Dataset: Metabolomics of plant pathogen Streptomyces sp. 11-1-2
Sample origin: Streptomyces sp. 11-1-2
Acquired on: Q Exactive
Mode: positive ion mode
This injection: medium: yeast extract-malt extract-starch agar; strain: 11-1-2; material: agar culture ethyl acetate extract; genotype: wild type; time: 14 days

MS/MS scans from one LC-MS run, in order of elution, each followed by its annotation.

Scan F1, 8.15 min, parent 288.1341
129.0700   6 = C10H9+ (C5H9N3O3 lost)
130.0652   2
144.0806   4 = C10H10N+ (C5H8N2O3 lost)
146.0602   2
156.0807   93 = C11H10N+ (C4H8N2O3 lost)
168.0807   27 = C12H10N+ (C3H8N2O3 lost)
169.0759   3
173.1074   2
183.0916   40 = C12H11N2+ (C3H7NO3 lost)
184.0757   2
185.1073   4
211.0865   5 = C13H11N2O+ (C2H7NO2 lost)
215.1178   23 = C13H15N2O+ (C2H3NO2 lost)
229.0970   100 = C13H13N2O2+ (C2H5NO lost)
271.1074   4 = C15H15N2O3+ (NH3 lost)
288.1344   11 = C15H18N3O3+ precursor
Interpretation: The ion is C15H18N3O3+.

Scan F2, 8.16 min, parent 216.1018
70.0658   8 = C4H8N+ (C9H6O2 lost)
81.0341   9 = C5H5O+ (C8H9NO lost)
91.0547   7 = C7H7+ (C6H7NO2 lost)
93.0703   8 = C7H9+ (C6H5NO2 lost)
95.0860   11 = C7H11+ (C6H3NO2 lost)
96.0449   9 = C5H6NO+ (C8H8O lost)
118.0655   21 = C8H8N+ (C5H6O2 lost)
128.0707   11 = C6H10NO2+ (C7H4 lost)
130.0652   33 = C9H8N+ (C4H6O2 lost)
138.0914   11
142.0652   8 = C10H8N+ (C3H6O2 lost)
143.0730   68 = C10H9N+•
144.0808   45 = C10H10N+ (C3H4O2 lost)
146.0602   35 = C9H8NO+ (C4H6O lost)
156.0659   9
156.0810   6 = C11H10N+ (C2H4O2 lost)
157.0860   25
160.0751   8 = C10H10NO+ (C3H4O lost)
170.0600   22 = C11H8NO+ (C2H6O lost)
172.1117   10 = C12H14N+ (CO2 lost)
174.0912   100 = C11H12NO+ (C2H2O lost)
175.0746   9
188.0697   16
189.0660   12
198.0574   7
198.1116   11
212.0592   14
216.1034   35 = C13H14NO2+ precursor
Interpretation: The ion is C13H14NO2+. Likely class: Indoles and derivatives.

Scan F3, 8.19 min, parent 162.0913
79.0549   10 = C6H7+ (C4H5NO lost)
91.0547   7 = C7H7+ (C3H5NO lost)
93.0704   3 = C7H9+ (C3H3NO lost)
95.0496   2
103.0546   2 = C8H7+ (C2H5NO lost)
105.0703   3 = C8H9+ (C2H3NO lost)
106.0656   20 = C7H8N+ (C3H4O lost)
106.0736   6
107.0495   7 = C7H7O+ (C3H5N lost)
115.0545   2 = C9H7+ (CH5NO lost)
117.0701   15 = C9H9+ (CH3NO lost)
118.0656   2
119.0860   2 = C9H11+ (HNCO lost)
120.0447   11 = C7H6NO+ (C3H6 lost)
120.0810   13 = C8H10N+ (C2H2O lost)
120.0893   4
121.0650   5 = C8H9O+ (C2H3N lost)
133.0523   5
134.0602   54 = C8H8NO+ (C2H4 lost)
134.0964   5 = C9H12N+ (CO lost)
134.1051   3
144.0445   3
144.0807   9 = C10H10N+ (H2O lost)
145.0054   4
145.0648   34 = C10H9O+ (NH3 lost)
147.0679   3
155.0604   4
162.0911   100 = C10H12NO+ precursor
Interpretation: The ion is C10H12NO+.

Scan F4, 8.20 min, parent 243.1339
72.0814   6 = C4H10N+ (C7H9NO4 lost)
84.0449   49 = C4H6NO+ (C7H13NO3 lost)
86.0969   100 = C5H12N+ (C6H7NO4 lost)
113.0712   2
129.0659   12 = C5H9N2O2+ (C6H10O2 lost)
141.0658   8 = C6H9N2O2+ (C5H10O2 lost)
152.1070   2
197.1284   58 = C10H17N2O2+ (CH2O2 lost)
225.1227   33
Interpretation: Likely formula C11H18N2O4 ([M+H]+, ion C11H19N2O4+). Likely class: Carboxylic acids and derivatives.
Chance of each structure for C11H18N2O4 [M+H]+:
- 3-(5-butan-2-yl-3,6-dioxopiperazin-2-yl)propanoic acid, CCC(C)C1NC(=O)C(CCC(=O)O)NC1=O 4%
- PyroglutamylIsoleucine, CCC(C)C(NC(=O)C1CCC(=O)N1)C(=O)O 4%
- Pyroglutamylleucine, CC(C)CC(NC(=O)C1CCC(=O)N1)C(=O)O 4%
- not listed 88%

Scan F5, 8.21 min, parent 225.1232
70.0658   13 = C4H8N+ (C7H9NO3 lost)
80.0501   11 = C5H6N+ (C6H11NO3 lost)
82.0657   17 = C5H8N+ (C6H9NO3 lost)
86.0606   8 = C4H8NO+ (C7H9NO2 lost)
86.0970   89 = C5H12N+ (C6H5NO3 lost)
95.0860   8 = C7H11+ (C4H6N2O3 lost)
97.0401   7 = C4H5N2O+ (C7H12O2 lost)
97.0765   6 = C5H9N2+ (C6H8O3 lost)
108.0447   100 = C6H6NO+ (C5H11NO2 lost)
114.0552   5 = C5H8NO2+ (C6H9NO lost)
123.0806   7 = C8H11O+ (C3H6N2O2 lost)
125.0711   58 = C6H9N2O+ (C5H8O2 lost)
125.0961   6 = C8H13O+ (C3H4N2O2 lost)
126.0551   11 = C6H8NO2+ (C5H9NO lost)
137.1073   18 = C8H13N2+ (C3H4O3 lost)
143.0815   28 = C6H11N2O2+ (C5H6O lost)
149.0709   6 = C8H9N2O+ (C3H8O2 lost)
149.1073   32 = C9H13N2+ (C2H4O3 lost)
161.1073   6 = C10H13N2+ (CH2O2 + H2O lost)
163.1230   22 = C10H15N2+ (CH2O3 lost)
167.0817   30 = C8H11N2O2+ (C3H6O lost)
168.1019   8 = C9H14NO2+ (C2H3NO lost)
181.1337   13 = C10H17N2O+ (CO2 lost)
185.0923   55 = C8H13N2O3+ (C3H4 lost)
186.1319   7
191.1181   46
209.1075   28
209.1286   51
Interpretation: Best ion formula, uncertain: C11H17N2O3+.

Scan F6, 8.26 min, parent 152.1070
72.0451   3
77.0392   3
79.0549   12 = C6H7+ (C3H7NO lost)
81.0705   8 = C6H9+ (C3H5NO lost)
84.0450   5 = C4H6NO+ (C5H8 lost)
84.0814   21 = C5H10N+ (C4H4O lost)
91.0547   13 = C7H7+ (C2H7NO lost)
93.0704   34 = C7H9+ (C2H5NO lost)
95.0496   41 = C6H7O+ (C3H7N lost)
96.0448   10 = C5H6NO+ (C4H8 lost)
105.0702   5 = C8H9+ (CH5NO lost)
107.0495   100 = C7H7O+ (C2H7N lost)
107.0859   42 = C8H11+ (CH3NO lost)
109.0651   4
109.1015   35 = C8H13+ (HNCO lost)
110.0967   5 = C7H12N+ (C2H2O lost)
117.0700   2
124.0758   2
135.0805   61 = C9H11O+ (NH3 lost)
152.1070   18 = C9H14NO+ precursor
Interpretation: The ion is C9H14NO+.

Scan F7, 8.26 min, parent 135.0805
77.0393   4
79.0549   12 = C6H7+ (C3H4O lost)
91.0547   13 = C7H7+ (C2H4O lost)
93.0704   13 = C7H9+ (C2H2O lost)
95.0496   32 = C6H7O+ (C3H4 lost)
105.0703   5 = C8H9+ (CH2O lost)
107.0495   100 = C7H7O+ (C2H4 lost)
107.0859   19 = C8H11+ (CO lost)
109.0651   3
115.0544   3
117.0701   3
135.0806   64 = C9H11O+ precursor
Interpretation: The ion is C9H11O+. Likely class: Phenol ethers. Co-elutes with F6, which gives this ion as a fragment: possibly formed in the source.

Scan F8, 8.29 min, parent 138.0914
70.0658   2
72.0450   2
72.0814   13 = C4H10N+ (C4H2O lost)
79.0547   3
81.0340   15 = C5H5O+ (C3H7N lost)
81.0704   21 = C6H9+ (C2H3NO lost)
84.0449   8 = C4H6NO+ (C4H6 lost)
84.0813   4
85.0527   3
93.0703   6 = C7H9+ (CH3NO lost)
94.0656   4
95.0496   9 = C6H7O+ (C2H5N lost)
95.0859   100 = C7H11+ (HNCO lost)
97.1015   24
98.0604   12 = C5H8NO+ (C3H4 lost)
98.0968   39
105.0702   3
112.0759   31 = C6H10NO+ (C2H2 lost)
112.1123   5
113.0599   3
122.0966   6
123.0805   35
Interpretation: The ion is C8H12NO+.

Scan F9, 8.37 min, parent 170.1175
79.0548   22 = C6H7+ (C3H9NO2 lost)
81.0341   4
81.0705   80 = C6H9+ (C3H7NO2 lost)
83.0861   18 = C6H11+ (C3H5NO2 lost)
84.0450   6 = C4H6NO+ (C5H10O lost)
84.0813   26 = C5H10N+ (C4H6O2 lost)
91.0547   12 = C7H7+ (C2H9NO2 lost)
93.0704   21 = C7H9+ (C2H7NO2 lost)
95.0496   14 = C6H7O+ (C3H9NO lost)
96.0449   9 = C5H6NO+ (C4H10O lost)
98.0605   5 = C5H8NO+ (C4H8O lost)
105.0702   6 = C8H9+ (CH7NO2 lost)
107.0495   41 = C7H7O+ (C2H9NO lost)
107.0859   74 = C8H11+ (CH5NO2 lost)
108.0811   4
109.0651   52 = C7H9O+ (C2H7NO lost)
109.1015   74 = C8H13+ (CH3NO2 lost)
110.0604   3
110.0967   4 = C7H12N+ (C2H4O2 lost)
117.0702   4
124.0759   7 = C7H10NO+ (C2H6O lost)
124.1122   3
125.0962   3
126.0915   100 = C7H12NO+ (C2H4O lost)
135.0805   50 = C9H11O+ (H2O + NH3 lost)
152.1070   15 = C9H14NO+ (H2O lost)
153.0909   3
170.1176   16 = C9H16NO2+ precursor
Interpretation: The ion is C9H16NO2+.

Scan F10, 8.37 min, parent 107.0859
79.0548   39 = C6H7+ (C2H4 lost)
91.0547   100 = C7H7+ (CH4 lost)
92.0624   3
95.0495   6
105.0702   40
107.0858   75 = C8H11+ precursor
Interpretation: The ion is C8H11+.
Chance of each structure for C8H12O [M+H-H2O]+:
- 2,5-dimethylcyclohexa-2,4-dien-1-ol, CC1=CC=C(C)C(O)C1 7%
- 1,5-dimethylcyclohexa-2,4-dien-1-ol, CC1=CC=CC(C)(O)C1 6%
- 1,4-dimethylcyclohexa-2,4-dien-1-ol, CC1=CCC(C)(O)C=C1 5%
- not listed 82%

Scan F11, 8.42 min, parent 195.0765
70.0658   3
79.0548   3
81.0704   4 = C6H9+ (C3H2N2O3 lost)
82.0657   3
91.0547   3
93.0703   9 = C7H9+ (C2H2N2O3 lost)
95.0860   3
107.0858   5 = C8H11+ (CN2O3 lost)
121.0649   33 = C8H9O+ (CH2N2O2 lost)
121.0760   11 = C7H9N2+ (C2H2O3 lost)
121.1010   3
125.0235   2
135.0804   4
135.1168   8
149.0709   100 = C8H9N2O+ (CH2O2 lost)
149.1321   3
151.0865   9 = C8H11N2O+ (CO2 lost)
153.0659   2
159.1168   3
177.0660   13 = C9H9N2O2+ (H2O lost)
177.1024   3
177.1270   6
185.0709   6
195.0764   54 = C9H11N2O3+ precursor
Interpretation: Likely formula C9H10N2O3 ([M+H]+, ion C9H11N2O3+).

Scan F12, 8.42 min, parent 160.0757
79.0549   2
91.0547   8 = C7H7+ (C3H3NO lost)
93.0704   4
103.0546   6 = C8H7+ (C2H3NO lost)
105.0704   3
106.0655   8 = C7H8N+ (C3H2O lost)
106.0736   6
117.0701   4 = C9H9+ (HNCO lost)
119.0494   5 = C8H7O+ (C2H3N lost)
119.0858   2
120.0810   100
121.0651   4
134.0601   13 = C8H8NO+ (C2H2 lost)
134.0964   6
134.1049   3
138.0186   3
144.0807   2
145.0648   5
147.0679   4
Interpretation: The ion is C10H10NO+.

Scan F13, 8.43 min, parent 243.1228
81.0705   4 = C6H9+ (C6H10O5 lost)
83.0133   19 = C4H3O2+ (C8H16O3 lost)
83.0497   3
85.0653   5 = C5H9O+ (C7H10O4 lost)
86.0969   3
95.0859   5 = C7H11+ (C5H8O5 lost)
99.0808   3
109.0651   6 = C7H9O+ (C5H10O4 lost)
123.0443   5 = C7H7O2+ (C5H12O3 lost)
123.0806   8 = C8H11O+ (C4H8O4 lost)
125.0234   33 = C6H5O3+ (C6H14O2 lost)
127.0754   4
137.0598   3
141.0546   100 = C7H9O3+ (C5H10O2 lost)
141.1018   3
151.0753   5 = C9H11O2+ (C3H8O3 lost)
153.0546   17 = C8H9O3+ (C4H10O2 lost)
161.0959   2
165.0910   5 = C10H13O2+ (C2H6O3 lost)
169.0495   18 = C8H9O4+ (C4H10O lost)
169.0862   9 = C9H13O3+ (C3H6O2 lost)
179.1064   3
181.0859   7 = C10H13O3+ (C2H6O2 lost)
201.0658   23
201.1230   3
207.1015   49 = C12H15O3+ (2 H2O lost)
225.1121   16 = C12H17O4+ (H2O lost)
225.1602   4
Interpretation: Likely formula C12H18O5 ([M+H]+, ion C12H19O5+). Likely class: Pyrans.
Chance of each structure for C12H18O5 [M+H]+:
- Cc1c(O)cc(CC(O)C(C)C(C)O)oc1=O (in silico) 18%
- not listed 82%

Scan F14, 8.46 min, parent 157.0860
83.0133   40 = C4H3O2+ (C4H10O lost)
83.0497   8 = C5H7O+ (C3H6O2 lost)
83.0860   2
86.0969   3
91.0547   3
93.0703   14 = C7H9+ (CH2O2 + H2O lost)
95.0859   4 = C7H11+ (CH2O3 lost)
101.0237   26 = C4H5O3+ (C4H8 lost)
101.0601   9 = C5H9O2+ (C3H4O lost)
111.0807   100 = C7H11O+ (CH2O2 lost)
129.1023   2
139.0753   57 = C8H11O2+ (H2O lost)
157.0860   54 = C8H13O3+ precursor
Interpretation: The ion is C8H13O3+.

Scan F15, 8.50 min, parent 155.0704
71.0498   4
79.0548   5 = C6H7+ (C2H4O3 lost)
81.0341   31 = C5H5O+ (C3H6O2 lost)
81.0704   11 = C6H9+ (C2H2O3 lost)
83.0133   4
85.0653   3
91.0547   2
93.0703   2
95.0496   19 = C6H7O+ (C2H4O2 lost)
95.0860   8
97.0288   4
97.0652   2
99.0444   12 = C5H7O2+ (C3H4O lost)
99.0808   2
109.0651   100 = C7H9O+ (CH2O2 lost)
109.1014   10
111.0807   2
112.0521   14
127.0755   42 = C7H11O2+ (CO lost)
137.0597   64 = C8H9O2+ (H2O lost)
137.0958   6
155.0703   21 = C8H11O3+ precursor
Interpretation: The ion is C8H11O3+.

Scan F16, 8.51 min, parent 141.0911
71.0499   6 = C4H7O+ (C4H6O lost)
73.0655   2
79.0549   28 = C6H7+ (C2H6O2 lost)
81.0341   5 = C5H5O+ (C3H8O lost)
81.0705   100 = C6H9+ (C2H4O2 lost)
85.0290   7 = C4H5O2+ (C4H8 lost)
85.0654   58 = C5H9O+ (C3H4O lost)
93.0703   7 = C7H9+ (CH4O2 lost)
95.0496   27 = C6H7O+ (C2H6O lost)
95.0860   50 = C7H11+ (CH2O2 lost)
96.0894   3
97.0652   3
99.0445   3
99.0557   2
99.0808   5 = C6H11O+ (C2H2O lost)
109.0651   62 = C7H9O+ (CH4O lost)
113.0600   10 = C6H9O2+ (C2H4 lost)
113.0791   3
113.0963   9 = C7H13O+ (CO lost)
123.0443   8
123.0806   13 = C8H11O+ (H2O lost)
141.0911   33 = C8H13O2+ precursor
Interpretation: The ion is C8H13O2+.

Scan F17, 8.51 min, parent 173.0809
71.0499   3
84.0575   3
85.0654   9 = C5H9O+ (C3H4O3 lost)
95.0496   30 = C6H7O+ (C2H6O3 lost)
97.0653   2
99.0445   6 = C5H7O2+ (C3H6O2 lost)
99.0809   3
103.0394   18 = C4H7O3+ (C4H6O lost)
105.0702   2
112.0522   29
113.0600   7 = C6H9O2+ (C2H4O2 lost)
117.0701   2
127.0755   100 = C7H11O2+ (CH2O2 lost)
131.0340   5 = C5H7O4+ (C3H6 lost)
131.0855   6
145.1012   7
155.0703   38 = C8H11O3+ (H2O lost)
173.0805   7 = C8H13O4+ precursor
Interpretation: Likely formula C8H12O4 ([M+H]+, ion C8H13O4+).

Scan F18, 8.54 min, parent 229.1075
70.0658   14
86.0970   11
95.0860   28 = C7H11+ (C4H6O5 lost)
99.0445   42 = C5H7O2+ (C6H10O3 lost)
105.0704   15 = C8H9+ (C3H8O5 lost)
109.0651   8 = C7H9O+ (C4H8O4 lost)
115.0869   24
116.0709   11
123.0807   25 = C8H11O+ (C3H6O4 lost)
125.0600   7 = C7H9O2+ (C4H8O3 lost)
127.0392   100 = C6H7O3+ (C5H10O2 lost)
130.0863   11
133.0650   10 = C9H9O+ (C2H8O4 lost)
137.0598   9 = C8H9O2+ (C3H8O3 lost)
137.0962   10 = C9H13O+ (C2H4O4 lost)
141.0551   8 = C7H9O3+ (C4H8O2 lost)
149.1074   25
151.0754   48 = C9H11O2+ (C2H6O3 lost)
155.0705   13 = C8H11O3+ (C3H6O2 lost)
155.1066   20 = C9H15O2+ (C2H2O3 lost)
161.0597   19 = C10H9O2+ (CH8O3 lost)
165.0912   8 = C10H13O2+ (CH2O2 + H2O lost)
169.0497   16 = C8H9O4+ (C3H8O lost)
179.0703   23 = C10H11O3+ (CH6O2 lost)
183.1028   17 = C10H15O3+ (CH2O2 lost)
193.0860   19 = C11H13O3+ (2 H2O lost)
211.0970   67 = C11H15O4+ (H2O lost)
229.1035   38
Interpretation: Best formula C11H16O5 as [M+H]+; not identified further.

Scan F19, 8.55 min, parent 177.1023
79.0548   3
91.0547   6 = C7H7+ (C3H6N2O lost)
93.0703   7 = C7H9+ (C3H4N2O lost)
94.0737   8
105.0703   13 = C8H9+ (C2H4N2O lost)
106.0737   10
107.0495   4
107.0859   4 = C8H11+ (C2H2N2O lost)
108.0893   8
115.0546   7 = C9H7+ (CH6N2O lost)
117.0576   4
118.0655   8 = C8H8N+ (C2H5NO lost)
119.0493   4
122.0602   4 = C7H8NO+ (C3H5N lost)
122.1046   6
132.0445   18 = C8H6NO+ (C2H7N lost)
132.0808   41 = C9H10N+ (CH3NO lost)
133.0649   13 = C9H9O+ (CH4N2 lost)
136.0757   20 = C8H10NO+ (C2H3N lost)
142.0652   8 = C10H8N+ (H2O + NH3 lost)
149.1074   4 = C9H13N2+ (CO lost)
150.0921   8 = C9H12NO+ (HCN lost)
150.1109   33
150.1358   18
160.0757   100 = C10H10NO+ (NH3 lost)
160.1202   9
161.0596   19
163.0627   6
Interpretation: Likely formula C10H12N2O ([M+H]+, ion C10H13N2O+).
Chance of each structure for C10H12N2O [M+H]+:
- 4-Hydroxytryptamine, NCCc1c[nH]c2cccc(O)c12 20%
- 6-Hydroxytryptamine, NCCc1c[nH]c2cc(O)ccc12 8%
- not listed 72%

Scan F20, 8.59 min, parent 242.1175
79.0549   6 = C6H7+ (C9H9NO2 lost)
81.0705   8 = C6H9+ (C9H7NO2 lost)
83.0498   6 = C5H7O+ (C10H9NO lost)
91.0547   7 = C7H7+ (C8H9NO2 lost)
93.0704   7 = C7H9+ (C8H7NO2 lost)
95.0860   10 = C7H11+ (C8H5NO2 lost)
96.0893   6
105.0703   12 = C8H9+ (C7H7NO2 lost)
107.0495   6 = C7H7O+ (C8H9NO lost)
107.0859   8 = C8H11+ (C7H5NO2 lost)
109.0651   6 = C7H9O+ (C8H7NO lost)
109.1015   7
110.1049   5
121.0650   24 = C8H9O+ (C7H7NO lost)
130.0654   8 = C9H8N+ (C6H8O2 lost)
135.0805   8 = C9H11O+ (C6H5NO lost)
152.1068   5
167.0730   19 = C12H9N+•
168.0808   37 = C12H10N+ (C3H6O2 lost)
169.0852   7
181.0880   8 = C13H11N+•
182.0965   40 = C13H12N+ (C2H4O2 lost)
196.1121   49 = C14H14N+ (CH2O2 lost)
200.0553   5
200.0898   20
214.1057   30
224.1076   9 = C15H14NO+ (H2O lost)
242.1190   100 = C15H16NO2+ precursor
Interpretation: Likely formula C15H15NO2 ([M+H]+, ion C15H16NO2+).
